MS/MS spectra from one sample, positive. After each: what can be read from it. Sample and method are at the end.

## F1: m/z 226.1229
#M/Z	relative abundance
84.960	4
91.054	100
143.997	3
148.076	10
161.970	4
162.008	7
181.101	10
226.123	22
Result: Assigned ions: 181.101 C14H13+, 148.076 C9H10NO+, 91.054 C7H7+. Ion C15H16NO+, likely [M+H]+ of C15H15NO; structure open. RT 9.1 min.
Candidates for C15H15NO [M+H]+, with the chance of each: N,N-dibenzylformamide, O=CN(Cc1ccccc1)Cc1ccccc1 35%; N-Benzyl-2-phenylacetamide, O=C(Cc1ccccc1)NCc1ccccc1 12%; other 53%

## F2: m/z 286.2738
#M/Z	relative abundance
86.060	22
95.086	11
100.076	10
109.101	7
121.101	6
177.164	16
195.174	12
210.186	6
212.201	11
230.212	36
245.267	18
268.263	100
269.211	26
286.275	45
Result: Main product ions: 268.263 C17H34NO+, 230.212 C13H28NO2+, 212.201 C13H26NO+, 86.060 C4H8NO+. Ion C17H36NO2+, likely [M+H]+ of C17H35NO2; structure open. RT 9.3 min.

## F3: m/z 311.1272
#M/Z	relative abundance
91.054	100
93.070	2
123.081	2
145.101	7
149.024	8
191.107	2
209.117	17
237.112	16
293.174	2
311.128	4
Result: Main product ions: 149.024 C8H5O3+, 145.101 C11H13+, 91.054 C7H7+. Composition C19H19O4+; not identified further. RT 9.3 min.

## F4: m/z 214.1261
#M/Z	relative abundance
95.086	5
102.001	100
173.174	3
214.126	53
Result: Peaks explained: 102.001 C3H4NOS+, 95.086 C7H11+. [M+H]+ of C11H19NOS: Octhilinone, CCCCCCCCn1sccc1=O. RT 9.5 min.
Candidates for C11H19NOS [M+H]+, with the chance of each: Octhilinone, CCCCCCCCn1sccc1=O 94%; other 6%

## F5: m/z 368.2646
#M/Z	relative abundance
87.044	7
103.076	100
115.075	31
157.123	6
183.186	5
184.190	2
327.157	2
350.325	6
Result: Peaks explained: 157.123 C9H17O2+, 115.075 C6H11O2+, 103.076 C5H11O2+, 87.044 C4H7O2+. Ion C17H38NO7+, likely [M+NH4]+ of C17H34O7; structure open. RT 9.5 min.

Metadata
Source given for the study: environmental samples
Acquired on: Q-Exactive
Preparation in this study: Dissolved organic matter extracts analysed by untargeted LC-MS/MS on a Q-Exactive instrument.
Method: Q-Exactive LC-MS/MS
Material: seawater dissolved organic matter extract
Study: DOM Scripps Pier - 02162016
Tags: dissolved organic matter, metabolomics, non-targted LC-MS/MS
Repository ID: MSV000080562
